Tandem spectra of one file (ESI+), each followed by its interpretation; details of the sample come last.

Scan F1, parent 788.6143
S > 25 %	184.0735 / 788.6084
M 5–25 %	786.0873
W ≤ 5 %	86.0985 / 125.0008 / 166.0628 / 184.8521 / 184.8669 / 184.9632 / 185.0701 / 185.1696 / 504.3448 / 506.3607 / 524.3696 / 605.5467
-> PC 36:1, C44H86NO8P, [M+H]+; phosphatidylcholine by its class-specific fragments. It comes off at 448 s.
Peak formulas, by exact mass: 125.0008 C2H6O4P+; 184.0735 C5H15NO4P+; 524.3696 C26H55NO7P+; 788.6084 precursor

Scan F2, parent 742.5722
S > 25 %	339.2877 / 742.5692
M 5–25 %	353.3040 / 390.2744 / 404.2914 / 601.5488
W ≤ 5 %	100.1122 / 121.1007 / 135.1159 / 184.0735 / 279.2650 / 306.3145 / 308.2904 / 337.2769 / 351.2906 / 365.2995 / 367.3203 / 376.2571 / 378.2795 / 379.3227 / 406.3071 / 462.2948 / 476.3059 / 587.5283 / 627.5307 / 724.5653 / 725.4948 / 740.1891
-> Unassigned. It comes off at 461 s.

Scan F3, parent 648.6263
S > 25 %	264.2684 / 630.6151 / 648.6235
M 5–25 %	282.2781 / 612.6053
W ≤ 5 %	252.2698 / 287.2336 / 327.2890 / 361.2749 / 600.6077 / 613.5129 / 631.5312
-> Level 3: Cer 18:1;O2/24:1 | C42H81NO3 | [M+H]+. It comes off at 478 s.
Peak formulas, by exact mass: 264.2684 C18H34N+; 282.2781 C18H36NO+; 327.2890 C20H39O3+; 612.6053 C42H78NO+ (2 H2O lost); 630.6151 C42H80NO2+ (H2O lost); 648.6235 precursor

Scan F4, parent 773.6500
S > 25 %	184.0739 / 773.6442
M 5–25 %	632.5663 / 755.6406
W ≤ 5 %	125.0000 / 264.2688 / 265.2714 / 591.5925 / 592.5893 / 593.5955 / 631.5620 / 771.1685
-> Level 3: SM 39:1;O2 | C44H89N2O6P | [M+H]+. Sum composition; the individual chains are not resolved. It comes off at 461 s.
Peak formulas, by exact mass: 184.0739 C5H15NO4P+; 593.5955 C38H77N2O2+ (C6H13O4P lost); 755.6406 C44H88N2O5P+ (H2O lost)

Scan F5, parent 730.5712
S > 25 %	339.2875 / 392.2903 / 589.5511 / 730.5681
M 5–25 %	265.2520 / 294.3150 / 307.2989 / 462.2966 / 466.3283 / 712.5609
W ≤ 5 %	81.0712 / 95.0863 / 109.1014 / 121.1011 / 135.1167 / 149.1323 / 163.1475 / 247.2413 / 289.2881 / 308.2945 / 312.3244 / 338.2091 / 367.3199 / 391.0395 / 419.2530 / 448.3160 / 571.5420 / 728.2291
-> Ion C41H81NO7P+, likely [M+H]+ of C41H80NO7P; structure open. Likely class: Glycerophospholipids. Confidence 0.99. It comes off at 466 s.
Peak formulas, by exact mass: 265.2520 C18H33O+; 294.3150 C20H40N+; 307.2989 C21H39O+; 308.2945 C20H38NO+; 339.2875 C21H39O3+; 392.2903 C20H43NO4P+; 462.2966 C23H45NO6P+; 466.3283 C23H49NO6P+; 712.5609 C41H79NO6P+ (H2O lost); 730.5681 precursor

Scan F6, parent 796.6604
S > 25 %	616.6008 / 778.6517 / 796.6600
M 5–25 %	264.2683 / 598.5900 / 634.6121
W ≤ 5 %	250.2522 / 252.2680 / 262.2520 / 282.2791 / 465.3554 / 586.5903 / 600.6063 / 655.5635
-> Ion C47H90NO8+, likely [M+H]+ of C47H89NO8; structure open. Likely class: Sphingolipids. Confidence 1.00. It comes off at 464 s.
Peak formulas, by exact mass: 250.2522 C17H32N+; 264.2683 C18H34N+; 616.6008 C41H78NO2+ (C6H12O6 lost); 634.6121 C41H80NO3+ (C6H10O5 lost); 778.6517 C47H88NO7+ (H2O lost); 796.6600 precursor

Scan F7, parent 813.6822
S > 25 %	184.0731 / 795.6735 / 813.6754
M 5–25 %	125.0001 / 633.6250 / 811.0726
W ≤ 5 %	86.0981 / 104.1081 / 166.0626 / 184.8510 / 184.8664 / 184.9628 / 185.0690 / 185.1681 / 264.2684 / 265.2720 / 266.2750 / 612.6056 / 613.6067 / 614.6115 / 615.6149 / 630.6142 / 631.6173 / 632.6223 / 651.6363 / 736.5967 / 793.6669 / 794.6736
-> [M+H]+ of SM 42:2;O2, C47H93N2O6P (rule-based lipid annotation). It comes off at 477 s.
Peak formulas, by exact mass: 125.0001 C2H6O4P+; 184.0731 C5H15NO4P+; 185.0690 C4H14N2O4P+; 264.2684 C18H34N+; 795.6735 C47H92N2O5P+ (H2O lost)

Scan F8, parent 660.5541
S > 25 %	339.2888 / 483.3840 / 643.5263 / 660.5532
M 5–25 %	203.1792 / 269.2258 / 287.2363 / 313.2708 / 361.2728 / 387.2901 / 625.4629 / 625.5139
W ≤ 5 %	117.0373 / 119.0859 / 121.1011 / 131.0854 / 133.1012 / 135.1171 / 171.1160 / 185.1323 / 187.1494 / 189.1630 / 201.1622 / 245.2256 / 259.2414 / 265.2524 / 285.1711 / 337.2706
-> diacylglycerol; DG 18:1_20:4; C41H70O5; [M+NH4]+. It comes off at 460 s.
Peak formulas, by exact mass: 203.1792 C15H23+; 269.2258 C20H29+; 287.2363 C20H31O+; 339.2888 C21H39O3+; 361.2728 C23H37O3+; 387.2901 C25H39O3+; 643.5263 C41H71O5+ (NH3 lost); 660.5532 precursor

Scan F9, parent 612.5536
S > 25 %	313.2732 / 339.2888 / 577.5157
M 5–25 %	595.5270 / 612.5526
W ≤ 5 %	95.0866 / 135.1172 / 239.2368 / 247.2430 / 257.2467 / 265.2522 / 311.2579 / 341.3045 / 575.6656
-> Level 3: DG 16:0_18:1 | C37H70O5 | [M+NH4]+. It comes off at 481 s.
Peak formulas, by exact mass: 313.2732 C19H37O3+; 339.2888 C21H39O3+; 341.3045 C21H41O3+; 577.5157 C37H69O4+ (H2O + NH3 lost); 595.5270 C37H71O5+ (NH3 lost); 612.5526 precursor

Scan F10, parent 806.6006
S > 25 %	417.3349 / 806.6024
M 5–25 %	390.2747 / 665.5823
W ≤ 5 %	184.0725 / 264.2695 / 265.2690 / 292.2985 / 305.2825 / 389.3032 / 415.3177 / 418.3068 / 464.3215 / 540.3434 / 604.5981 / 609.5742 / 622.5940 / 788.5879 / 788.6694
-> The ion is C47H85NO7P+. Likely class: Glycerophospholipids. Confidence 0.99. It comes off at 467 s.
Peak formulas, by exact mass: 184.0725 C5H15NO4P+; 389.3032 C25H41O3+; 390.2747 C20H41NO4P+; 417.3349 C27H45O3+; 418.3068 C22H45NO4P+; 540.3434 C29H51NO6P+; 806.6024 precursor

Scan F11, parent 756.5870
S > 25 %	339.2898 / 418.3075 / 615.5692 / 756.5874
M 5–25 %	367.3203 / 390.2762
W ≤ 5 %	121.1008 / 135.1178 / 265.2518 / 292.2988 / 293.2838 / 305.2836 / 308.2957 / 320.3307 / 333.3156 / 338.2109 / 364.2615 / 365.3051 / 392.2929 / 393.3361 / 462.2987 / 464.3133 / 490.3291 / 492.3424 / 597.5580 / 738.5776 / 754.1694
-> Ion C43H83NO7P+, likely [M+H]+ of C43H82NO7P; structure open. Likely class: Glycerophospholipids. Confidence 0.98. It comes off at 473 s.
Peak formulas, by exact mass: 339.2898 C21H39O3+; 365.3051 C23H41O3+; 367.3203 C23H43O3+; 390.2762 C20H41NO4P+; 393.3361 C25H45O3+; 418.3075 C22H45NO4P+; 462.2987 C23H45NO6P+; 615.5692 C41H75O3+ (C2H8NO4P lost); 738.5776 C43H81NO6P+ (H2O lost); 756.5874 precursor

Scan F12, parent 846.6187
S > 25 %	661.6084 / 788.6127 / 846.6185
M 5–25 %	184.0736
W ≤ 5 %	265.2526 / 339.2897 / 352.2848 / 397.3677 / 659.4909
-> phosphatidylserine; PS 40:1; C46H88NO10P; [M+H]+. Sum composition; the individual chains are not resolved. It comes off at 449 s.
Peak formulas, by exact mass: 788.6127 C44H87NO8P+ (C2H2O2 lost); 846.6185 precursor

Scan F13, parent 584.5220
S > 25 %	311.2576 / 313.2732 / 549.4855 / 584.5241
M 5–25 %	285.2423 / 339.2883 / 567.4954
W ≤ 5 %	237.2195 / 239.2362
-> diacylglycerol; DG 32:1; C35H66O5; [M+NH4]+. It comes off at 450 s.
Peak formulas, by exact mass: 285.2423 C17H33O3+; 311.2576 C19H35O3+; 313.2732 C19H37O3+; 339.2883 C21H39O3+; 549.4855 C35H65O4+ (H2O + NH3 lost); 567.4954 C35H67O5+ (NH3 lost); 584.5241 precursor

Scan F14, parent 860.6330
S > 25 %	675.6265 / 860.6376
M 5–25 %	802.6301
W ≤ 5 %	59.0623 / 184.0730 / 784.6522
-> Level 3: PS 41:1 | C47H90NO10P | [M+H]+. It comes off at 467 s.
Peak formulas, by exact mass: 675.6265 C44H83O4+ (C3H8NO6P lost); 802.6301 C45H89NO8P+ (C2H2O2 lost); 860.6376 precursor

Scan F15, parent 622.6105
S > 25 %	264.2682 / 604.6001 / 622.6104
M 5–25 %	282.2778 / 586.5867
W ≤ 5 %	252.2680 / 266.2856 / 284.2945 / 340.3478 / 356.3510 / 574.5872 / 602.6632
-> Level 3: Cer 18:1;O2/22:0 | C40H79NO3 | [M+H]+. Double-bond positions are not determined. It comes off at 478 s.
Peak formulas, by exact mass: 252.2680 C17H34N+; 264.2682 C18H34N+; 282.2778 C18H36NO+; 604.6001 C40H78NO2+ (H2O lost); 622.6104 precursor

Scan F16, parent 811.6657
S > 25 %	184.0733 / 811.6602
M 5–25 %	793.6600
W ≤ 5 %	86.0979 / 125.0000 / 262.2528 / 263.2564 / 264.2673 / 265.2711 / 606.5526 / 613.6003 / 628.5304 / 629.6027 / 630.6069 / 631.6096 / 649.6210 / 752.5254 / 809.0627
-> Lipid: SM 42:3;O2 (C47H91N2O6P, [M+H]+). It comes off at 452 s.
Peak formulas, by exact mass: 184.0733 C5H15NO4P+; 793.6600 C47H90N2O5P+ (H2O lost); 811.6602 precursor

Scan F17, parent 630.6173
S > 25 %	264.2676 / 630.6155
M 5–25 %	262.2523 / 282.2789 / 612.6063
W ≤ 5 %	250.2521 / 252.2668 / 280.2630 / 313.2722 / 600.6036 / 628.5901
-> The ion is C42H80NO2+. Likely class: Sphingolipids. Confidence 1.00. It comes off at 481 s.
Peak formulas, by exact mass: 262.2523 C18H32N+; 264.2676 C18H34N+; 280.2630 C18H34NO+; 282.2789 C18H36NO+; 612.6063 C42H78NO+ (H2O lost); 630.6155 precursor

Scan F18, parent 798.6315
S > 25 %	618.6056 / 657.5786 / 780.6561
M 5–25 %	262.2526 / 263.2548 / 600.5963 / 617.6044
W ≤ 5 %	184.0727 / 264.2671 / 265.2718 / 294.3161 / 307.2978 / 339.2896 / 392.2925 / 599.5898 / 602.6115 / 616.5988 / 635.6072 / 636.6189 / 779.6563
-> Not annotated. It comes off at 466 s.

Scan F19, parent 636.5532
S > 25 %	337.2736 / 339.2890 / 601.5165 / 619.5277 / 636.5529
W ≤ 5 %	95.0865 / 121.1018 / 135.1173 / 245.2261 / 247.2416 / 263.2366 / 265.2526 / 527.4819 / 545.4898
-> Fragments are those of a diacylglycerol. Mass fits DG 18:1_18:2, C39H70O5, as [M+NH4]+. It comes off at 463 s.
Peak formulas, by exact mass: 263.2366 C18H31O+; 337.2736 C21H37O3+; 339.2890 C21H39O3+; 601.5165 C39H69O4+ (H2O + NH3 lost); 619.5277 C39H71O5+ (NH3 lost); 636.5529 precursor

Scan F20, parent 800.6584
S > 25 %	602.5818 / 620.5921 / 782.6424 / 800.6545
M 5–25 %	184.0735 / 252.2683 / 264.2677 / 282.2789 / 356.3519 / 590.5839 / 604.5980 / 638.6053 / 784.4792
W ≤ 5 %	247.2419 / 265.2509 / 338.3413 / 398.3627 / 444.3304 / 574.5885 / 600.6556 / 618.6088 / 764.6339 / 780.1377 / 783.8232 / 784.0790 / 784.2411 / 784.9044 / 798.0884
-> Ion C46H90NO9+, likely [M+H]+ of C46H89NO9; structure open. Likely class: Fatty Acyls. Confidence 1.00. It comes off at 464 s.
Peak formulas, by exact mass: 252.2683 C17H34N+; 264.2677 C18H34N+; 282.2789 C18H36NO+; 356.3519 C22H46NO2+; 590.5839 C39H76NO2+; 602.5818 C44H74+•; 604.5980 C44H76+•; 620.5921 C44H76O+•; 638.6053 C40H80NO4+ (C6H10O5 lost); 800.6545 precursor

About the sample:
Source: Mus musculus
Time: 36 weeks of age
Genotype: wild type
Material: sciatic nerve
Method: QTOF positive mode
Treatment: control diet
Strain: BTBR
Project: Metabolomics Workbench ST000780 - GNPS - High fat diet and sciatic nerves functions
